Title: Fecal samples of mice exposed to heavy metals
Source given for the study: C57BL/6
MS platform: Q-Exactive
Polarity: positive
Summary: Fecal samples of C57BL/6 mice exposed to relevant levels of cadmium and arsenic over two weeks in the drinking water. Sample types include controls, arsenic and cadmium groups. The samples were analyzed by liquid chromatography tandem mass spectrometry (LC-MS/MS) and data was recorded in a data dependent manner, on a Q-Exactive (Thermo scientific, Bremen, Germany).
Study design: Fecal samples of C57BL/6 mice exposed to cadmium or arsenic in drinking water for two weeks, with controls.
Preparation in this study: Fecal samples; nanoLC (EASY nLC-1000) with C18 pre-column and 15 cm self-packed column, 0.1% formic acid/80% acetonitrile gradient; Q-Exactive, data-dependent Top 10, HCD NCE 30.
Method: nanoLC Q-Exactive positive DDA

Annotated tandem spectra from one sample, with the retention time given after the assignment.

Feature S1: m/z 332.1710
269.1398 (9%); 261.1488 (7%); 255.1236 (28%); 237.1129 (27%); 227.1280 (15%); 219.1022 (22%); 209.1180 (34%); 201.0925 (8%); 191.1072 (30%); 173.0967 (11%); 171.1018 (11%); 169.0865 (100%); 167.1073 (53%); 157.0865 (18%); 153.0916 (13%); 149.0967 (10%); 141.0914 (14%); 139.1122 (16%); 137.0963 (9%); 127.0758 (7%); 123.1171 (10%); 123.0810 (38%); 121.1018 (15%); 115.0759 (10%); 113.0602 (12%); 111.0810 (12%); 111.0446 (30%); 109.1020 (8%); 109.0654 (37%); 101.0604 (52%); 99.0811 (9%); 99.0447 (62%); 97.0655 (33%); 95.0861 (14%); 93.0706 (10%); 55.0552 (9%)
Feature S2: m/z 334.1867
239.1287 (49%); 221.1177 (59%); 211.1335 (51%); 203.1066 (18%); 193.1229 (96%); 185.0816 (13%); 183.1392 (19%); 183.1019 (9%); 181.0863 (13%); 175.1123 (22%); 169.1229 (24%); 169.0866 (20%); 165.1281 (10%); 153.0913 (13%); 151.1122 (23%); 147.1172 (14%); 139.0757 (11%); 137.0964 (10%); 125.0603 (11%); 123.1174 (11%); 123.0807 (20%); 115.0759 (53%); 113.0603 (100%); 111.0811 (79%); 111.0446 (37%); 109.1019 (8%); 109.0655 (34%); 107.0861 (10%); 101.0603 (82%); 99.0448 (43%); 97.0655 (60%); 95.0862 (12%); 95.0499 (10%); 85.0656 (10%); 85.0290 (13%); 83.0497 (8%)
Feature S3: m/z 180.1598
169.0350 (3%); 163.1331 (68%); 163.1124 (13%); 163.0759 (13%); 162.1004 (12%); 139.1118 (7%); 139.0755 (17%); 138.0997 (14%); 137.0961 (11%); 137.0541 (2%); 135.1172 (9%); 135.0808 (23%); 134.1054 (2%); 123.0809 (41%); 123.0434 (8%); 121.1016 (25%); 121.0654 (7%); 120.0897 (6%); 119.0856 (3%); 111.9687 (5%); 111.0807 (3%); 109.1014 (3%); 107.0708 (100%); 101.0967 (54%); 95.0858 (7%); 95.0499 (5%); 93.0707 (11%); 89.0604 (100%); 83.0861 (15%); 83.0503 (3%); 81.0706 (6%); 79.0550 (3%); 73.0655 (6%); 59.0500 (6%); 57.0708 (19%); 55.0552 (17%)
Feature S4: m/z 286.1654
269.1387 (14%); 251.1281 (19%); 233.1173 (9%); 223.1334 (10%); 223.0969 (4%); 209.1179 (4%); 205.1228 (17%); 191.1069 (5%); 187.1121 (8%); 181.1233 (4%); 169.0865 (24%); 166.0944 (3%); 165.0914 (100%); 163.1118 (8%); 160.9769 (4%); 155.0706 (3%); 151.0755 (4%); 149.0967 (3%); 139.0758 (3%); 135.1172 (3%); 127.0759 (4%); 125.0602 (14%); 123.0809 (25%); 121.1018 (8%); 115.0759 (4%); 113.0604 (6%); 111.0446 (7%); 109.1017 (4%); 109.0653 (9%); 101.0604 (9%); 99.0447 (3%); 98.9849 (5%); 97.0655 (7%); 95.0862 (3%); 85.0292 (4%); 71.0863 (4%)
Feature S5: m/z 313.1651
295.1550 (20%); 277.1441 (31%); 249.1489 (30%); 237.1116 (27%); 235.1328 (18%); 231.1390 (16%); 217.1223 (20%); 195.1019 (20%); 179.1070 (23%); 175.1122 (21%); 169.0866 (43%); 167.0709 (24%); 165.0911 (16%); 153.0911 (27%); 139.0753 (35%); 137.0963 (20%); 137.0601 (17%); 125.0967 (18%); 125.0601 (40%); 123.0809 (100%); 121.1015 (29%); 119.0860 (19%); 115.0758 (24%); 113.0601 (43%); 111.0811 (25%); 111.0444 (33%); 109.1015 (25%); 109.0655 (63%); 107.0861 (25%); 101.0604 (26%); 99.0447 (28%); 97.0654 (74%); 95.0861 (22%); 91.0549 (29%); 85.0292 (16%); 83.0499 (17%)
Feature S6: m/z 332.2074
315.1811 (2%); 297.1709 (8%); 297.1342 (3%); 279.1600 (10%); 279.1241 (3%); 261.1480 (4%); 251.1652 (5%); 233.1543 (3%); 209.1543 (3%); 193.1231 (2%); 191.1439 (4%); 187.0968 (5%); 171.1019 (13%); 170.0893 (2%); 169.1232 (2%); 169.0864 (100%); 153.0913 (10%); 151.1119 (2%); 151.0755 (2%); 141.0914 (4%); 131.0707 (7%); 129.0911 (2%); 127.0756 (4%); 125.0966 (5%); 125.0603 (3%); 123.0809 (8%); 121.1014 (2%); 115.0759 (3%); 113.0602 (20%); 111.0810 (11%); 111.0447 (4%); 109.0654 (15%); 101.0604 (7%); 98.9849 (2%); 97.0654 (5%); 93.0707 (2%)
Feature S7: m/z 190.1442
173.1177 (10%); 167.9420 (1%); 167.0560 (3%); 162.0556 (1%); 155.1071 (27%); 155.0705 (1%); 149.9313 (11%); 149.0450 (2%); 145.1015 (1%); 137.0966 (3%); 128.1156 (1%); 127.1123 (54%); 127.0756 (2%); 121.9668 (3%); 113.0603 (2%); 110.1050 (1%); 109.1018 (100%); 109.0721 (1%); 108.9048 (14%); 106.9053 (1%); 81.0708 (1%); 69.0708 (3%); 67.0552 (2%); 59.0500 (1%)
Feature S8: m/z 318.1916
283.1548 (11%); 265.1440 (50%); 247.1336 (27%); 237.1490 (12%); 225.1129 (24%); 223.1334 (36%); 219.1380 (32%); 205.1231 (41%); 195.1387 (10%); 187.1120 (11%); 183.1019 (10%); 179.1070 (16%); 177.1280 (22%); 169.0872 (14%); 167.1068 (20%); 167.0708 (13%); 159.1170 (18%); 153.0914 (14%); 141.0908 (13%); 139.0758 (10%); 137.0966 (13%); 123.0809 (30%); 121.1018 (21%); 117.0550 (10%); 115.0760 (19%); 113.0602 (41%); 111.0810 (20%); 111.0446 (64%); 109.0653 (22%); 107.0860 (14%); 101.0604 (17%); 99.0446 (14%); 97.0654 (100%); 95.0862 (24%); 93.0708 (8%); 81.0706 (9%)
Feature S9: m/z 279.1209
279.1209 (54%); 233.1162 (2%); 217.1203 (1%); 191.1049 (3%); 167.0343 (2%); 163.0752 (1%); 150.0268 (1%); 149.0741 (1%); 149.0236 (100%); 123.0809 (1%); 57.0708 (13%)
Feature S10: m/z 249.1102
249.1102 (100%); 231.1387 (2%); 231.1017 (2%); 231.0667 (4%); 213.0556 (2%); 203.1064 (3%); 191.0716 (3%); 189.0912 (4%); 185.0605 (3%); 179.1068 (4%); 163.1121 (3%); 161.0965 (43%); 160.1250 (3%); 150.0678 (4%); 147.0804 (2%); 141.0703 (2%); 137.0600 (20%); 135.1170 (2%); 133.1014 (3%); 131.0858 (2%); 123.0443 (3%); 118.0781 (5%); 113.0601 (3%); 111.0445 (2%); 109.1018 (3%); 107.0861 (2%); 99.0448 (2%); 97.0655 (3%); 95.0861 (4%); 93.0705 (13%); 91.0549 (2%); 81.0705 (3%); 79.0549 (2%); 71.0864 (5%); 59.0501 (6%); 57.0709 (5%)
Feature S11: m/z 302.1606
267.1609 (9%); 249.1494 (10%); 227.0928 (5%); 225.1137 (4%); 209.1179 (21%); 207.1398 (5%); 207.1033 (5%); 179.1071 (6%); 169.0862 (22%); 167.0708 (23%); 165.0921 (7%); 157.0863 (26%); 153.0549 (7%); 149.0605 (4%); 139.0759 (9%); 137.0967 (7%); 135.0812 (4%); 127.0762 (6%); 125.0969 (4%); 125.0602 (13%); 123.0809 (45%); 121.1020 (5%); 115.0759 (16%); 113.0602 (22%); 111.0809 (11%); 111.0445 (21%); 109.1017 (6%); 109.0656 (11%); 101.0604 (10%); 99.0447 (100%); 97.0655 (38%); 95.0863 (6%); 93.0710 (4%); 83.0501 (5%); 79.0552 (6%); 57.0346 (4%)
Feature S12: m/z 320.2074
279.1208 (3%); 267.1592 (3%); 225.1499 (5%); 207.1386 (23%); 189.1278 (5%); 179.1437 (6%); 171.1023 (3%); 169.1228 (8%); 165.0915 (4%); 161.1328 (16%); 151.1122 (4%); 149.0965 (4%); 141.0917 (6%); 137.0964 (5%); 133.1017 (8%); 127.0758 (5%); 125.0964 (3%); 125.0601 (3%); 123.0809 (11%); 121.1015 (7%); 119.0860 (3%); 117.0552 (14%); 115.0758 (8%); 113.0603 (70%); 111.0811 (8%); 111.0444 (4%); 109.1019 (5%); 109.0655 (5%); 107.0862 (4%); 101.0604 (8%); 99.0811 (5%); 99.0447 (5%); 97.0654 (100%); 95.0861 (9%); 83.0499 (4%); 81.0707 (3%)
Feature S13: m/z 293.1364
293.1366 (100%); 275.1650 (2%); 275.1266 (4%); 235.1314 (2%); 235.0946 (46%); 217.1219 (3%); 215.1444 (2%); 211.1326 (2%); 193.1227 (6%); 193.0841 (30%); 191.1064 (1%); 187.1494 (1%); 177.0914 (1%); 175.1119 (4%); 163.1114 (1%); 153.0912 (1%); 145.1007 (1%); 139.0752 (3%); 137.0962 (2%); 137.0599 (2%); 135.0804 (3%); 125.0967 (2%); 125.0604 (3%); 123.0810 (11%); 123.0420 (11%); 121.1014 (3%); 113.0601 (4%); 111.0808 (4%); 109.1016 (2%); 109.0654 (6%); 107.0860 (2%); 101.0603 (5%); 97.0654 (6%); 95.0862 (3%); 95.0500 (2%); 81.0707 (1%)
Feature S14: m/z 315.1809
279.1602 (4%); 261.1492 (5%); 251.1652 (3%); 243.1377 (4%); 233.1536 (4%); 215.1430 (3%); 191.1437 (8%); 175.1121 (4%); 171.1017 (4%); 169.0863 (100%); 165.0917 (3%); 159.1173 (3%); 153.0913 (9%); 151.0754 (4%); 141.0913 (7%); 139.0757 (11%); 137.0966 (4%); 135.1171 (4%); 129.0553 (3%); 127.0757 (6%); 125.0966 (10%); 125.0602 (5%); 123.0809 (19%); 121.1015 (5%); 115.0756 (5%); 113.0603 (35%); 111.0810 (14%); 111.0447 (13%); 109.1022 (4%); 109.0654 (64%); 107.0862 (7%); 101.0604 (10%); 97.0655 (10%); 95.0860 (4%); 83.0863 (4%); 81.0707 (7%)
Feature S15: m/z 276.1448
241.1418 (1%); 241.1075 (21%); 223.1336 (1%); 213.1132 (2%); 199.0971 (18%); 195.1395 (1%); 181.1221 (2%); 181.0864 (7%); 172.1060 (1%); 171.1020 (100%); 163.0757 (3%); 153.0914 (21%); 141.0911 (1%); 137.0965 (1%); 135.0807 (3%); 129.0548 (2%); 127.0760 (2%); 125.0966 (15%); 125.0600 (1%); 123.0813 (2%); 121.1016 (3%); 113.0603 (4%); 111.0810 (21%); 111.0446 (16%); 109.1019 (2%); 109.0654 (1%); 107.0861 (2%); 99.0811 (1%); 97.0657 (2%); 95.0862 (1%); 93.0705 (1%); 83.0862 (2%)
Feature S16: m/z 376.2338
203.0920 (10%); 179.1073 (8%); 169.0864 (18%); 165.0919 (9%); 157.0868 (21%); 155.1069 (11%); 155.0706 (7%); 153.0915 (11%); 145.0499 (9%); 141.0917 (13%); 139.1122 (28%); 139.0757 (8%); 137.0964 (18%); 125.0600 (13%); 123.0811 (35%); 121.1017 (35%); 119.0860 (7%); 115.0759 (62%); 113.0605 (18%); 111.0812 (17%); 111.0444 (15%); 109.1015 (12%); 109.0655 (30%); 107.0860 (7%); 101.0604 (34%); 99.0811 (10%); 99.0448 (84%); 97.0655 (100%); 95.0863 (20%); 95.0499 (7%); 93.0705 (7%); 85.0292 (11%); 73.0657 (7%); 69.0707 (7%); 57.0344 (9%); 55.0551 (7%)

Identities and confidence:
S1 (332.1710): Likely formula C15H22O7 ([M+NH4]+, ion C15H26NO7+). Estimated probability 0.92. Retention 12.09 min.
Annotated peaks: 55.0552 C4H7+; 93.0706 C7H9+; 95.0861 C7H11+; 97.0655 C6H9O+; 99.0447 C5H7O2+; 99.0811 C6H11O+; 101.0604 C5H9O2+; 109.0654 C7H9O+; 109.1020 C8H13+; 111.0446 C6H7O2+; 111.0810 C7H11O+; 113.0602 C6H9O2+; 115.0759 C6H11O2+; 121.1018 C9H13+; 123.0810 C8H11O+; 123.1171 C9H15+; 127.0758 C7H11O2+; 137.0963 C9H13O+; 139.1122 C9H15O+; 141.0914 C8H13O2+; 149.0967 C10H13O+; 153.0916 C9H13O2+; 157.0865 C8H13O3+; 167.1073 C10H15O2+; 169.0865 C9H13O3+; 171.1018 C9H15O3+; 173.0967 C12H13O+; 191.1072 C12H15O2+; 201.0925 C13H13O2+; 209.1180 C12H17O3+; 219.1022 C13H15O3+; 237.1129 C13H17O4+; 255.1236 C13H19O5+; 269.1398 C14H21O5+
S2 (334.1867): Likely formula C15H24O7 ([M+NH4]+, ion C15H28NO7+). Estimated probability 0.91. Retention 11.52 min.
Annotated peaks: 83.0497 C5H7O+; 85.0290 C4H5O2+; 85.0656 C5H9O+; 95.0499 C6H7O+; 95.0862 C7H11+; 97.0655 C6H9O+; 99.0448 C5H7O2+; 101.0603 C5H9O2+; 107.0861 C8H11+; 109.0655 C7H9O+; 109.1019 C8H13+; 111.0446 C6H7O2+; 111.0811 C7H11O+; 113.0603 C6H9O2+; 115.0759 C6H11O2+; 123.0807 C8H11O+; 123.1174 C9H15+; 125.0603 C7H9O2+; 137.0964 C9H13O+; 139.0757 C8H11O2+; 147.1172 C11H15+; 151.1122 C10H15O+; 153.0913 C9H13O2+; 165.1281 C11H17O+; 169.0866 C9H13O3+; 169.1229 C10H17O2+; 175.1123 C12H15O+; 181.0863 C10H13O3+; 183.1019 C10H15O3+; 183.1392 C11H19O2+; 185.0816 C9H13O4+; 193.1229 C12H17O2+; 211.1335 C12H19O3+; 221.1177 C13H17O3+; 239.1287 C13H19O4+
S3 (180.1598): Ion formula C8H22NO3+; adduct and structure open. Estimated probability 0.93. Retention 11.66 min.
Annotated peaks: 55.0552 C4H7+; 57.0708 C4H9+; 59.0500 C3H7O+; 73.0655 C4H9O+; 81.0706 C6H9+; 83.0861 C6H11+; 89.0604 C4H9O2+; 93.0707 C7H9+; 95.0858 C7H11+; 101.0967 C6H13O+; 107.0708 C4H11O3+; 163.1331 C8H19O3+
S4 (286.1654): Ion formula C14H24NO5+; adduct and structure open. Retention 11.50 min.
Annotated peaks: 71.0863 C5H11+; 97.0655 C6H9O+; 101.0604 C5H9O2+; 109.0653 C7H9O+; 109.1017 C8H13+; 111.0446 C6H7O2+; 113.0604 C6H9O2+; 121.1018 C9H13+; 123.0809 C8H11O+; 125.0602 C7H9O2+; 163.1118 C11H15O+; 165.0914 C10H13O2+; 169.0865 C9H13O3+; 181.1233 C11H17O2+; 187.1121 C13H15O+; 191.1069 C12H15O2+; 205.1228 C13H17O2+; 209.1179 C12H17O3+; 223.1334 C13H19O3+; 251.1281 C14H19O4+; 269.1387 C14H21O5+
S5 (313.1651): Tentative composition C16H25O6+. Another ion of the same compound would help confirm this. Estimated probability 0.58. Retention 12.18 min.
Annotated peaks: 83.0499 C5H7O+; 85.0292 C4H5O2+; 91.0549 C7H7+; 95.0861 C7H11+; 97.0654 C6H9O+; 99.0447 C5H7O2+; 101.0604 C5H9O2+; 107.0861 C8H11+; 109.0655 C7H9O+; 109.1015 C8H13+; 111.0444 C6H7O2+; 111.0811 C7H11O+; 113.0601 C6H9O2+; 115.0758 C6H11O2+; 119.0860 C9H11+; 121.1015 C9H13+; 123.0809 C8H11O+; 125.0601 C7H9O2+; 125.0967 C8H13O+; 137.0601 C8H9O2+; 137.0963 C9H13O+; 139.0753 C8H11O2+; 153.0911 C9H13O2+; 165.0911 C10H13O2+; 167.0709 C9H11O3+; 169.0866 C9H13O3+; 175.1122 C12H15O+; 179.1070 C11H15O2+; 195.1019 C11H15O3+; 231.1390 C15H19O2+; 249.1489 C15H21O3+; 277.1441 C16H21O4+; 295.1550 C16H23O5+
S6 (332.2074): Ion formula C16H30NO6+; adduct and structure open. Estimated probability 0.98. Retention 11.56 min.
Annotated peaks: 97.0654 C6H9O+; 101.0604 C5H9O2+; 109.0654 C7H9O+; 111.0810 C7H11O+; 113.0602 C6H9O2+; 123.0809 C8H11O+; 125.0966 C8H13O+; 131.0707 C6H11O3+; 141.0914 C8H13O2+; 153.0913 C9H13O2+; 169.0864 C9H13O3+; 171.1019 C9H15O3+; 187.0968 C9H15O4+; 191.1439 C13H19O+; 251.1652 C15H23O3+; 279.1600 C16H23O4+; 297.1709 C16H25O5+
S7 (190.1442): Ion formula C9H20NO3+; adduct and structure open. Estimated probability 1.00. Retention 11.85 min.
Annotated peaks: 109.1018 C8H13+; 127.1123 C8H15O+; 155.1071 C9H15O2+; 173.1177 C9H17O3+
S8 (318.1916): Likely formula C15H24O6 ([M+NH4]+, ion C15H28NO6+). Estimated probability 0.95. Retention 11.66 min.
Annotated peaks: 81.0706 C6H9+; 93.0708 C7H9+; 95.0862 C7H11+; 97.0654 C6H9O+; 99.0446 C5H7O2+; 101.0604 C5H9O2+; 107.0860 C8H11+; 109.0653 C7H9O+; 111.0446 C6H7O2+; 111.0810 C7H11O+; 113.0602 C6H9O2+; 115.0760 C6H11O2+; 117.0550 C5H9O3+; 121.1018 C9H13+; 123.0809 C8H11O+; 137.0966 C9H13O+; 139.0758 C8H11O2+; 153.0914 C9H13O2+; 159.1170 C12H15+; 167.0708 C9H11O3+; 167.1068 C10H15O2+; 169.0872 C9H13O3+; 177.1280 C12H17O+; 183.1019 C10H15O3+; 187.1120 C13H15O+; 195.1387 C12H19O2+; 205.1231 C13H17O2+; 223.1334 C13H19O3+; 225.1129 C12H17O4+; 237.1490 C14H21O3+; 247.1336 C15H19O3+; 265.1440 C15H21O4+; 283.1548 C15H23O5+
S9 (279.1209): Ion formula C13H20NaO5+; adduct and structure open. Another ion of the same compound would help confirm this. Estimated probability 0.94. Retention 11.62 min.
Annotated peaks: 57.0708 C4H9+; 149.0236 C8H5O3+; 279.1209 C13H20NaO5+ precursor
S10 (249.1102): Likely formula C12H18O4 ([M+Na]+, ion C12H18NaO4+). Retention 12.07 min.
Annotated peaks: 57.0709 C4H9+; 59.0501 C3H7O+; 71.0864 C5H11+; 79.0549 C6H7+; 81.0705 C6H9+; 91.0549 C7H7+; 93.0705 C7H9+; 95.0861 C7H11+; 97.0655 C6H9O+; 99.0448 C5H7O2+; 107.0861 C8H11+; 109.1018 C8H13+; 111.0445 C6H7O2+; 113.0601 C6H9O2+; 118.0781 C9H10+•; 123.0443 C7H7O2+; 131.0858 C10H11+; 133.1014 C10H13+; 135.1170 C10H15+; 137.0600 C8H9O2+; 141.0703 C11H9+; 147.0804 C10H11O+; 161.0965 C11H13O+; 163.1121 C11H15O+; 179.1068 C11H15O2+; 189.0912 C12H13O2+; 203.1064 C11H16NaO2+; 231.1017 C12H16NaO3+; 249.1102 C12H18NaO4+ precursor
S11 (302.1606): Likely formula C14H20O6 ([M+NH4]+, ion C14H24NO6+). Estimated probability 0.96. Retention 12.28 min.
Annotated peaks: 57.0346 C3H5O+; 79.0552 C6H7+; 83.0501 C5H7O+; 93.0710 C7H9+; 95.0863 C7H11+; 97.0655 C6H9O+; 99.0447 C5H7O2+; 101.0604 C5H9O2+; 109.0656 C7H9O+; 109.1017 C8H13+; 111.0445 C6H7O2+; 111.0809 C7H11O+; 113.0602 C6H9O2+; 115.0759 C6H11O2+; 121.1020 C9H13+; 123.0809 C8H11O+; 125.0602 C7H9O2+; 125.0969 C8H13O+; 127.0762 C7H11O2+; 135.0812 C9H11O+; 137.0967 C9H13O+; 139.0759 C8H11O2+; 149.0605 C9H9O2+; 153.0549 C8H9O3+; 157.0863 C8H13O3+; 165.0921 C10H13O2+; 167.0708 C9H11O3+; 169.0862 C9H13O3+; 179.1071 C11H15O2+; 207.1033 C12H15O3+; 207.1398 C13H19O2+; 209.1179 C12H17O3+; 225.1137 C12H17O4+; 227.0928 C11H15O5+
S12 (320.2074): Likely formula C15H26O6 ([M+NH4]+, ion C15H30NO6+). Retention 11.97 min.
Annotated peaks: 83.0499 C5H7O+; 95.0861 C7H11+; 97.0654 C6H9O+; 99.0447 C5H7O2+; 99.0811 C6H11O+; 101.0604 C5H9O2+; 109.0655 C7H9O+; 109.1019 C8H13+; 111.0811 C7H11O+; 113.0603 C6H9O2+; 115.0758 C6H11O2+; 117.0552 C5H9O3+; 121.1015 C9H13+; 123.0809 C8H11O+; 127.0758 C7H11O2+; 133.1017 C10H13+; 137.0964 C9H13O+; 141.0917 C8H13O2+; 161.1328 C12H17+; 165.0915 C10H13O2+; 169.1228 C10H17O2+; 179.1437 C12H19O+; 189.1278 C13H17O+; 207.1386 C13H19O2+; 225.1499 C13H21O3+
S13 (293.1364): Likely formula C14H22O5 ([M+Na]+, ion C14H22NaO5+). Retention 11.76 min.
Annotated peaks: 95.0862 C7H11+; 97.0654 C6H9O+; 101.0603 C5H9O2+; 109.0654 C7H9O+; 111.0808 C7H11O+; 113.0601 C6H9O2+; 121.1014 C9H13+; 123.0420 C5H8NaO2+; 123.0810 C8H11O+; 125.0604 C7H9O2+; 135.0804 C9H11O+; 139.0752 C8H11O2+; 175.1119 C12H15O+; 193.0841 C9H14NaO3+; 193.1227 C12H17O2+; 217.1219 C12H18NaO2+; 235.0946 C11H16NaO4+; 235.1314 C12H20NaO3+; 275.1266 C14H20NaO4+; 293.1366 C14H22NaO5+ precursor
S14 (315.1809): Ion formula C16H27O6+; adduct and structure open. Estimated probability 0.91. Retention 11.55 min.
Annotated peaks: 81.0707 C6H9+; 83.0863 C6H11+; 97.0655 C6H9O+; 101.0604 C5H9O2+; 107.0862 C8H11+; 109.0654 C7H9O+; 111.0447 C6H7O2+; 111.0810 C7H11O+; 113.0603 C6H9O2+; 115.0756 C6H11O2+; 121.1015 C9H13+; 123.0809 C8H11O+; 125.0602 C7H9O2+; 125.0966 C8H13O+; 127.0757 C7H11O2+; 139.0757 C8H11O2+; 141.0913 C8H13O2+; 151.0754 C9H11O2+; 153.0913 C9H13O2+; 169.0863 C9H13O3+; 191.1437 C13H19O+; 261.1492 C16H21O3+; 279.1602 C16H23O4+
S15 (276.1448): Likely formula C12H18O6 ([M+NH4]+, ion C12H22NO6+). Estimated probability 0.99. Retention 11.88 min.
Annotated peaks: 111.0446 C6H7O2+; 111.0810 C7H11O+; 113.0603 C6H9O2+; 125.0966 C8H13O+; 153.0914 C9H13O2+; 171.1020 C9H15O3+; 181.0864 C10H13O3+; 199.0971 C10H15O4+; 241.1075 C12H17O5+
S16 (376.2338): Likely formula C18H30O7 ([M+NH4]+, ion C18H34NO7+). Estimated probability 0.95. Retention 12.32 min.
Annotated peaks: 55.0551 C4H7+; 57.0344 C3H5O+; 69.0707 C5H9+; 73.0657 C4H9O+; 85.0292 C4H5O2+; 93.0705 C7H9+; 95.0499 C6H7O+; 95.0863 C7H11+; 97.0655 C6H9O+; 99.0448 C5H7O2+; 99.0811 C6H11O+; 101.0604 C5H9O2+; 107.0860 C8H11+; 109.0655 C7H9O+; 109.1015 C8H13+; 111.0444 C6H7O2+; 111.0812 C7H11O+; 113.0605 C6H9O2+; 115.0759 C6H11O2+; 119.0860 C9H11+; 121.1017 C9H13+; 123.0811 C8H11O+; 125.0600 C7H9O2+; 137.0964 C9H13O+; 139.0757 C8H11O2+; 139.1122 C9H15O+; 141.0917 C8H13O2+; 145.0499 C6H9O4+; 153.0915 C9H13O2+; 155.0706 C8H11O3+; 155.1069 C9H15O2+; 157.0868 C8H13O3+; 165.0919 C10H13O2+; 169.0864 C9H13O3+; 179.1073 C11H15O2+; 203.0920 C9H15O5+
